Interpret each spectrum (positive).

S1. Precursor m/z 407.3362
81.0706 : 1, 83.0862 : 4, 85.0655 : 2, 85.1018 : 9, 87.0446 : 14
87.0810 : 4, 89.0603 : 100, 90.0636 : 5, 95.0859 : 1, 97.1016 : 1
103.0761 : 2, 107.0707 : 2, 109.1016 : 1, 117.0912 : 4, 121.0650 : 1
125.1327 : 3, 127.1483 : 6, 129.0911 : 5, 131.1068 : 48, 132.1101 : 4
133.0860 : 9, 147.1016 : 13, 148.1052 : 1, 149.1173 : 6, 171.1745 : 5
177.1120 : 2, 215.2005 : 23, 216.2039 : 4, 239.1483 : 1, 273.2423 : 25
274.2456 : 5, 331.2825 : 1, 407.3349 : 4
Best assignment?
Ion C22H47O6+, likely [M+H]+ of C22H46O6; structure open. tR 5.4 min.
Peak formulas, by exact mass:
m/z 85.1018 C6H13+
m/z 87.0446 C4H7O2+
m/z 87.0810 C5H11O+
m/z 127.1483 C9H19+
m/z 129.0911 C7H13O2+
m/z 131.1068 C7H15O2+
m/z 147.1016 C7H15O3+
m/z 149.1173 C7H17O3+
m/z 171.1745 C11H23O+
m/z 215.2005 C13H27O2+
m/z 273.2423 C16H33O3+
m/z 407.3349 C22H47O6+ (precursor)

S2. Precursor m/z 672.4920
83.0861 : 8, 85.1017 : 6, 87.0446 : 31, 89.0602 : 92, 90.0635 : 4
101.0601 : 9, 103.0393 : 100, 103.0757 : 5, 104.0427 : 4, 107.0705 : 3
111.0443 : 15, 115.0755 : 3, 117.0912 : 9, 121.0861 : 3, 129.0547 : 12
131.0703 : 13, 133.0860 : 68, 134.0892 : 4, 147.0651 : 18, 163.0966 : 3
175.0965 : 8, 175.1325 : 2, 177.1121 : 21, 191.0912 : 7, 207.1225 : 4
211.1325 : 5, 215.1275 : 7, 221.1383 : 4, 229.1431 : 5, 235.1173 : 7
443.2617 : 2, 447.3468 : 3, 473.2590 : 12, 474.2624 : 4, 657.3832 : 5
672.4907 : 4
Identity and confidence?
Ion C33H70NO12+, likely [M+NH4]+ of C33H66O12; structure open. Likely class: Carboxylic acids and derivatives. tR 5.6 min.
Peak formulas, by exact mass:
m/z 83.0861 C6H11+
m/z 85.1017 C6H13+
m/z 87.0446 C4H7O2+
m/z 89.0602 C4H9O2+
m/z 101.0601 C5H9O2+
m/z 103.0393 C4H7O3+
m/z 103.0757 C5H11O2+
m/z 111.0443 C6H7O2+
m/z 117.0912 C6H13O2+
m/z 129.0547 C6H9O3+
m/z 131.0703 C6H11O3+
m/z 147.0651 C6H11O4+
m/z 175.0965 C8H15O4+
m/z 191.0912 C8H15O5+
m/z 211.1325 C12H19O3+
m/z 215.1275 C11H19O4+
m/z 221.1383 C10H21O5+
m/z 229.1431 C12H21O4+
m/z 235.1173 C10H19O6+
m/z 473.2590 C20H41O12+
m/z 672.4907 C33H70NO12+ (precursor)

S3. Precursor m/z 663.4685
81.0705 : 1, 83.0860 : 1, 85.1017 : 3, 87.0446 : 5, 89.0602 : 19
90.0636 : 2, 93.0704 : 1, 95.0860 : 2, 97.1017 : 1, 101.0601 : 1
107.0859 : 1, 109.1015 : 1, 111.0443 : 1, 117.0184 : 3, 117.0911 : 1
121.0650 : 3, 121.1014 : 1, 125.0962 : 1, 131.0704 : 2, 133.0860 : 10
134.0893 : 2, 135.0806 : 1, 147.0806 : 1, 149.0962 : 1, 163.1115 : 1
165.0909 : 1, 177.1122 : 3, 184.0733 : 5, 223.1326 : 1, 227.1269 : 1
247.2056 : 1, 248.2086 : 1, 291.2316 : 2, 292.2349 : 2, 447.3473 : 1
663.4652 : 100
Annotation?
Ion C33H68NaO11+, likely [M+Na]+ of C33H68O11; structure open. Likely class: Organooxygen compounds. Another ion of the same compound would help confirm this. tR 5.4 min.
Peak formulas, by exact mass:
m/z 81.0705 C6H9+
m/z 83.0860 C6H11+
m/z 85.1017 C6H13+
m/z 87.0446 C4H7O2+
m/z 89.0602 C4H9O2+
m/z 93.0704 C7H9+
m/z 95.0860 C7H11+
m/z 97.1017 C7H13+
m/z 101.0601 C5H9O2+
m/z 107.0859 C8H11+
m/z 109.1015 C8H13+
m/z 117.0184 C4H5O4+
m/z 117.0911 C6H13O2+
m/z 121.0650 C8H9O+
m/z 125.0962 C8H13O+
m/z 131.0704 C6H11O3+
m/z 147.0806 C10H11O+
m/z 163.1115 C11H15O+
m/z 165.0909 C10H13O2+
m/z 184.0733 C9H12O4+•
m/z 247.2056 C17H27O+
m/z 291.2316 C19H31O2+
m/z 663.4652 C33H68NaO11+ (precursor)

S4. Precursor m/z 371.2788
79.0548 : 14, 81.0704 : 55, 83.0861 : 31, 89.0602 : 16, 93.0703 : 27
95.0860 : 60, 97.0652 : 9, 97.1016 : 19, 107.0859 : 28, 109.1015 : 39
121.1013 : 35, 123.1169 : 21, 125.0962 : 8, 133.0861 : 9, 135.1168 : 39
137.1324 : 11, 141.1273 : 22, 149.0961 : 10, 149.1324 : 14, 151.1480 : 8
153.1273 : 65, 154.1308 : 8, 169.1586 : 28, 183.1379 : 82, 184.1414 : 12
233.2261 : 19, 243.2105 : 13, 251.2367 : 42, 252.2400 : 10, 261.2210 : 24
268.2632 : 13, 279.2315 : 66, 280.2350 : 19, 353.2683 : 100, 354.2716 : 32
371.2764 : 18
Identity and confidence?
Ion C21H39O5+, likely [M+H]+ of C21H38O5; structure open. tR 5.3 min.
Peak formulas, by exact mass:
m/z 79.0548 C6H7+
m/z 81.0704 C6H9+
m/z 83.0861 C6H11+
m/z 93.0703 C7H9+
m/z 95.0860 C7H11+
m/z 97.0652 C6H9O+
m/z 97.1016 C7H13+
m/z 107.0859 C8H11+
m/z 109.1015 C8H13+
m/z 121.1013 C9H13+
m/z 123.1169 C9H15+
m/z 125.0962 C8H13O+
m/z 135.1168 C10H15+
m/z 137.1324 C10H17+
m/z 141.1273 C9H17O+
m/z 149.0961 C10H13O+
m/z 149.1324 C11H17+
m/z 151.1480 C11H19+
m/z 153.1273 C10H17O+
m/z 169.1586 C11H21O+
m/z 183.1379 C11H19O2+
m/z 233.2261 C17H29+
m/z 243.2105 C18H27+
m/z 251.2367 C17H31O+
m/z 261.2210 C18H29O+
m/z 279.2315 C18H31O2+
m/z 353.2683 C21H37O4+
m/z 371.2764 C21H39O5+ (precursor)

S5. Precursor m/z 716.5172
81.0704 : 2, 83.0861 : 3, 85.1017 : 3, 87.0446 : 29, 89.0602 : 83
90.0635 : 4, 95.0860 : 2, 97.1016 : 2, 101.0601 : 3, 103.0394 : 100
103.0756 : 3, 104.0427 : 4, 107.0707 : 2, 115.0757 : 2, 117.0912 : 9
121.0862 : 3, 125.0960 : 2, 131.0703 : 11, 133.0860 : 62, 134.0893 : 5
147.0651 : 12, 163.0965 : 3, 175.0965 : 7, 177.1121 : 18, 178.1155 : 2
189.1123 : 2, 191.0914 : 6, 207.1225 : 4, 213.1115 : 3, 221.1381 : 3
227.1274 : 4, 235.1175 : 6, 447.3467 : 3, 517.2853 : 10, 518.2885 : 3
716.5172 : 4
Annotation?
Ion C35H74NO13+, likely [M+NH4]+ of C35H70O13; structure open. Likely class: Carboxylic acids and derivatives. tR 5.6 min.
Peak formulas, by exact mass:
m/z 87.0446 C4H7O2+
m/z 89.0602 C4H9O2+
m/z 103.0394 C4H7O3+
m/z 117.0912 C6H13O2+
m/z 131.0703 C6H11O3+
m/z 147.0651 C6H11O4+
m/z 175.0965 C8H15O4+
m/z 191.0914 C8H15O5+
m/z 227.1274 C12H19O4+
m/z 235.1175 C10H19O6+
m/z 517.2853 C22H45O13+
m/z 716.5172 C35H74NO13+ (precursor)
Ranked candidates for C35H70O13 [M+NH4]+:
CCCCCCCCCCCCCOCCOCCOCCOCCOCCOCCOCCOCCOCCOCCOCC(=O)O: 23%
CCCCCCCCCOCCOCCOCCOCCOCCOCCOCCOCCOCCOCCOCC(=O)OC(C)(C)C (in silico): 5%
other: 72%

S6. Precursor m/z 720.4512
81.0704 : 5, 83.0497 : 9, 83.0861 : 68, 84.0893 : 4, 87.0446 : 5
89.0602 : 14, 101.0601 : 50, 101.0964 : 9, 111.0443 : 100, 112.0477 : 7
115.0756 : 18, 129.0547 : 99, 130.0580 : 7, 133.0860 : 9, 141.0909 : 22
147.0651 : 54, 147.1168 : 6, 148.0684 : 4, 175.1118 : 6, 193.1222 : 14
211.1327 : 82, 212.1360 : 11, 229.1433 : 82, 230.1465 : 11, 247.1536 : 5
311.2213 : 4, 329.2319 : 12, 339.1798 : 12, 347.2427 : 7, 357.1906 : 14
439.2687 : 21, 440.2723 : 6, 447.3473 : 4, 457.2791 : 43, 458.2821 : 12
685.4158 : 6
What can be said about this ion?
Ion C36H66NO13+, likely [M+NH4]+ of C36H62O13; structure open. tR 5.2 min.
Peak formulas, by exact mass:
m/z 81.0704 C6H9+
m/z 83.0497 C5H7O+
m/z 83.0861 C6H11+
m/z 87.0446 C4H7O2+
m/z 89.0602 C4H9O2+
m/z 101.0601 C5H9O2+
m/z 101.0964 C6H13O+
m/z 111.0443 C6H7O2+
m/z 115.0756 C6H11O2+
m/z 129.0547 C6H9O3+
m/z 141.0909 C8H13O2+
m/z 147.0651 C6H11O4+
m/z 147.1168 C11H15+
m/z 175.1118 C12H15O+
m/z 193.1222 C12H17O2+
m/z 211.1327 C12H19O3+
m/z 229.1433 C12H21O4+
m/z 247.1536 C12H23O5+
m/z 311.2213 C18H31O4+
m/z 329.2319 C18H33O5+
m/z 339.1798 C18H27O6+
m/z 347.2427 C18H35O6+
m/z 357.1906 C18H29O7+
m/z 439.2687 C24H39O7+
m/z 457.2791 C24H41O8+
m/z 685.4158 C36H61O12+
Ranked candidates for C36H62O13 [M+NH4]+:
O=C(O)CCCCC(=O)OCCCCCCOC(=O)CCCCC(=O)OCCCCCCOC(=O)CCCCC(=O)OCCCCCCO (in silico): 12%
other: 88%

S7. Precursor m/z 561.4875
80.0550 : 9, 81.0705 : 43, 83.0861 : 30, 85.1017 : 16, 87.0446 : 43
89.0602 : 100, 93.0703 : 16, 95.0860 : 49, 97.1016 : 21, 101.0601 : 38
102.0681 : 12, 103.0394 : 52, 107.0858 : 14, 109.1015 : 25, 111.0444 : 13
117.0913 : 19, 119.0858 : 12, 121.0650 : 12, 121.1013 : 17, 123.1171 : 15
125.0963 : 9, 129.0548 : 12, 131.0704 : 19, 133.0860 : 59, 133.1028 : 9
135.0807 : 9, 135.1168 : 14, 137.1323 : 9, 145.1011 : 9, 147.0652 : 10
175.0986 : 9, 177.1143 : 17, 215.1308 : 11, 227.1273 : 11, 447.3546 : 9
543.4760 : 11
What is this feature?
The ion is C36H65O4+. tR 5.4 min.
Peak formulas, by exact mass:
m/z 81.0705 C6H9+
m/z 83.0861 C6H11+
m/z 85.1017 C6H13+
m/z 87.0446 C4H7O2+
m/z 93.0703 C7H9+
m/z 95.0860 C7H11+
m/z 97.1016 C7H13+
m/z 101.0601 C5H9O2+
m/z 103.0394 C4H7O3+
m/z 107.0858 C8H11+
m/z 109.1015 C8H13+
m/z 111.0444 C6H7O2+
m/z 117.0913 C6H13O2+
m/z 119.0858 C9H11+
m/z 121.0650 C8H9O+
m/z 121.1013 C9H13+
m/z 123.1171 C9H15+
m/z 125.0963 C8H13O+
m/z 129.0548 C6H9O3+
m/z 131.0704 C6H11O3+
m/z 135.0807 C9H11O+
m/z 135.1168 C10H15+
m/z 137.1323 C10H17+
m/z 145.1011 C11H13+
m/z 147.0652 C6H11O4+
m/z 227.1273 C12H19O4+
m/z 543.4760 C36H63O3+

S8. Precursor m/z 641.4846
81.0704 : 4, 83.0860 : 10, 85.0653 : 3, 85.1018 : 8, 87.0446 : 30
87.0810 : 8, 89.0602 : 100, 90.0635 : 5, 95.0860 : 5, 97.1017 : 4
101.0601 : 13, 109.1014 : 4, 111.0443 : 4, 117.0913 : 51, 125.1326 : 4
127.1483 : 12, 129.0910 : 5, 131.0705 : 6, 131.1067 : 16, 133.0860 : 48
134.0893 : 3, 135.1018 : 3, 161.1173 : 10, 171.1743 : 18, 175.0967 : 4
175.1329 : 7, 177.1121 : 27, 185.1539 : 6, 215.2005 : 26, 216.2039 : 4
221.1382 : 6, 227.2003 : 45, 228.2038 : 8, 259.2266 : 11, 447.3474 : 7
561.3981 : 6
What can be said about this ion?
The ion is C33H69O11+. Another ion of the same compound would help confirm this. tR 5.4 min.
Peak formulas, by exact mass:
m/z 81.0704 C6H9+
m/z 83.0860 C6H11+
m/z 85.1018 C6H13+
m/z 87.0446 C4H7O2+
m/z 87.0810 C5H11O+
m/z 89.0602 C4H9O2+
m/z 95.0860 C7H11+
m/z 101.0601 C5H9O2+
m/z 109.1014 C8H13+
m/z 117.0913 C6H13O2+
m/z 125.1326 C9H17+
m/z 127.1483 C9H19+
m/z 129.0910 C7H13O2+
m/z 131.0705 C6H11O3+
m/z 131.1067 C7H15O2+
m/z 161.1173 C8H17O3+
m/z 171.1743 C11H23O+
m/z 175.1329 C9H19O3+
m/z 185.1539 C11H21O2+
m/z 215.2005 C13H27O2+
m/z 221.1382 C10H21O5+
m/z 227.2003 C14H27O2+
m/z 259.2266 C15H31O3+
m/z 561.3981 C30H57O9+

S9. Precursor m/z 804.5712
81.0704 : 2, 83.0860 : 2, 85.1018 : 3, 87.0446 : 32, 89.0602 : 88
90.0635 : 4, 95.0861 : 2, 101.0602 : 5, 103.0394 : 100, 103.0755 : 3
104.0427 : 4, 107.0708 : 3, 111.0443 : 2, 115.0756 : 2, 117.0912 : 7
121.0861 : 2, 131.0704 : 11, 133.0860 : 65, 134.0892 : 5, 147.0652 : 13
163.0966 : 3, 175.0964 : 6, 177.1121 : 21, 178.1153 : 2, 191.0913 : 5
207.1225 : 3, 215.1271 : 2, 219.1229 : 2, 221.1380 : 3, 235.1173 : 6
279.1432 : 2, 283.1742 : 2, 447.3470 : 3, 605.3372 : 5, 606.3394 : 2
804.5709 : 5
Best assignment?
Ion C39H82NO15+, likely [M+NH4]+ of C39H78O15; structure open. Likely class: Carboxylic acids and derivatives. tR 5.6 min.
Peak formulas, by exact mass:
m/z 87.0446 C4H7O2+
m/z 89.0602 C4H9O2+
m/z 101.0602 C5H9O2+
m/z 103.0394 C4H7O3+
m/z 117.0912 C6H13O2+
m/z 131.0704 C6H11O3+
m/z 147.0652 C6H11O4+
m/z 175.0964 C8H15O4+
m/z 191.0913 C8H15O5+
m/z 235.1173 C10H19O6+
m/z 605.3372 C26H53O15+
m/z 804.5709 C39H82NO15+ (precursor)
Ranked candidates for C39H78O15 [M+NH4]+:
CCCCCCCCCCCCCOCCOCCOCCOCCOCCOCCOCCOCCOCCOCCOCCOCCOCC(=O)O: 44%
CCCCCCCCCCCCCOC(=O)COCCOCCOCCOCCOCCOCCOCCOCCOCCOCCOCCOCCO (in silico): 3%
CCCCCCCCCCCCOCCOCCOCCOCCOCCOCCOCCOCCOCCOCCOCCOCCOCC(=O)OC: 3%
other: 50%

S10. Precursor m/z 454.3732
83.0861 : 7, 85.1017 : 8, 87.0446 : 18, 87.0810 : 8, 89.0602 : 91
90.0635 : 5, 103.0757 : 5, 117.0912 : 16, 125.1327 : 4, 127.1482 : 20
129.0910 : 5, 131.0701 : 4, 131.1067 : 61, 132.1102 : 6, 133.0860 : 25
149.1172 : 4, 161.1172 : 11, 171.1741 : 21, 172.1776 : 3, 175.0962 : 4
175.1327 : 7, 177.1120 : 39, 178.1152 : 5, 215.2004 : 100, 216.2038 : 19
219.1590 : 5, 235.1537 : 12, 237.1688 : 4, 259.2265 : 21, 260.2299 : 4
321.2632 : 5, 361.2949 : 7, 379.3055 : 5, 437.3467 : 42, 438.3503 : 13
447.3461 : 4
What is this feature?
Ion C23H52NO7+, likely [M+NH4]+ of C23H48O7; structure open. Likely class: Organooxygen compounds. tR 5.2 min.
Peak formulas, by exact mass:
m/z 83.0861 C6H11+
m/z 85.1017 C6H13+
m/z 87.0446 C4H7O2+
m/z 87.0810 C5H11O+
m/z 89.0602 C4H9O2+
m/z 103.0757 C5H11O2+
m/z 117.0912 C6H13O2+
m/z 125.1327 C9H17+
m/z 127.1482 C9H19+
m/z 129.0910 C7H13O2+
m/z 131.1067 C7H15O2+
m/z 149.1172 C7H17O3+
m/z 161.1172 C8H17O3+
m/z 171.1741 C11H23O+
m/z 175.0962 C8H15O4+
m/z 175.1327 C9H19O3+
m/z 215.2004 C13H27O2+
m/z 219.1590 C11H23O4+
m/z 235.1537 C11H23O5+
m/z 321.2632 C17H37O5+
m/z 361.2949 C20H41O5+
m/z 379.3055 C20H43O6+
m/z 437.3467 C23H49O7+

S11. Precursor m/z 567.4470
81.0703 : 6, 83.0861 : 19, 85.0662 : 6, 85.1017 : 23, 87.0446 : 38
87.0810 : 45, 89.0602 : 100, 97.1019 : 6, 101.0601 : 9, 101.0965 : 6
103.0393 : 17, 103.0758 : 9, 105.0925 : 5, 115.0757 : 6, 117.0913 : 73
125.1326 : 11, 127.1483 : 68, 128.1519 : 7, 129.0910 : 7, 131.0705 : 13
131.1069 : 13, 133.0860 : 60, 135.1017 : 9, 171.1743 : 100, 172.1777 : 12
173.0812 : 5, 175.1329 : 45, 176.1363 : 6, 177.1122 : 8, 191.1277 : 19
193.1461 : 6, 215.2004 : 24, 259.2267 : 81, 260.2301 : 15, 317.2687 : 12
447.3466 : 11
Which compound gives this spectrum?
The ion is C30H63O9+. Another ion of the same compound would help confirm this. tR 5.5 min.
Peak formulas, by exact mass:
m/z 81.0703 C6H9+
m/z 83.0861 C6H11+
m/z 85.1017 C6H13+
m/z 87.0446 C4H7O2+
m/z 87.0810 C5H11O+
m/z 89.0602 C4H9O2+
m/z 97.1019 C7H13+
m/z 101.0601 C5H9O2+
m/z 101.0965 C6H13O+
m/z 103.0393 C4H7O3+
m/z 103.0758 C5H11O2+
m/z 115.0757 C6H11O2+
m/z 117.0913 C6H13O2+
m/z 125.1326 C9H17+
m/z 127.1483 C9H19+
m/z 129.0910 C7H13O2+
m/z 131.0705 C6H11O3+
m/z 131.1069 C7H15O2+
m/z 135.1017 C6H15O3+
m/z 171.1743 C11H23O+
m/z 173.0812 C8H13O4+
m/z 175.1329 C9H19O3+
m/z 191.1277 C9H19O4+
m/z 215.2004 C13H27O2+
m/z 259.2267 C15H31O3+
m/z 317.2687 C18H37O4+

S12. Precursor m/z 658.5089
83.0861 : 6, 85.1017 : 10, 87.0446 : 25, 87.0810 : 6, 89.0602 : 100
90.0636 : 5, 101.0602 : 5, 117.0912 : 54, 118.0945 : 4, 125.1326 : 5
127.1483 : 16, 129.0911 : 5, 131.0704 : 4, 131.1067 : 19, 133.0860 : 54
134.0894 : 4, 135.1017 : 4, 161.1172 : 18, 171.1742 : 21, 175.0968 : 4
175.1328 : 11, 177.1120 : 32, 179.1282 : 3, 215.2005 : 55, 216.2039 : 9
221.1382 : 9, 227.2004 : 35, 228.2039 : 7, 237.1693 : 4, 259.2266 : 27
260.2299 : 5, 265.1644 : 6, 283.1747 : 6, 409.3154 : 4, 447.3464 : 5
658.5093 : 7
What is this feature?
Ion C33H72NO11+, likely [M+NH4]+ of C33H68O11; structure open. Likely class: Organooxygen compounds. tR 5.4 min.
Peak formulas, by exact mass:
m/z 83.0861 C6H11+
m/z 85.1017 C6H13+
m/z 87.0446 C4H7O2+
m/z 87.0810 C5H11O+
m/z 89.0602 C4H9O2+
m/z 101.0602 C5H9O2+
m/z 117.0912 C6H13O2+
m/z 125.1326 C9H17+
m/z 127.1483 C9H19+
m/z 129.0911 C7H13O2+
m/z 131.0704 C6H11O3+
m/z 131.1067 C7H15O2+
m/z 135.1017 C6H15O3+
m/z 161.1172 C8H17O3+
m/z 171.1742 C11H23O+
m/z 175.1328 C9H19O3+
m/z 215.2005 C13H27O2+
m/z 221.1382 C10H21O5+
m/z 227.2004 C14H27O2+
m/z 259.2266 C15H31O3+
m/z 265.1644 C12H25O6+
m/z 283.1747 C12H27O7+
m/z 409.3154 C21H45O7+
m/z 658.5093 C33H72NO11+ (precursor)
Ranked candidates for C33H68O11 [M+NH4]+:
CCCCCCCCCOCCOCCOCCOCCOCCOCCOCCOCCOCCOCCOCCCC (in silico): 19%
other: 81%

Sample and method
Listed for the study as a whole: Homo sapiens, environmental samples
Instrument: Orbitrap (Q-Exactive)
Preparation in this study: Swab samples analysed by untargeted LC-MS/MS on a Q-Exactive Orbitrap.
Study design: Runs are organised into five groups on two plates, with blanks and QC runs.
Run details: material: swab
MassIVE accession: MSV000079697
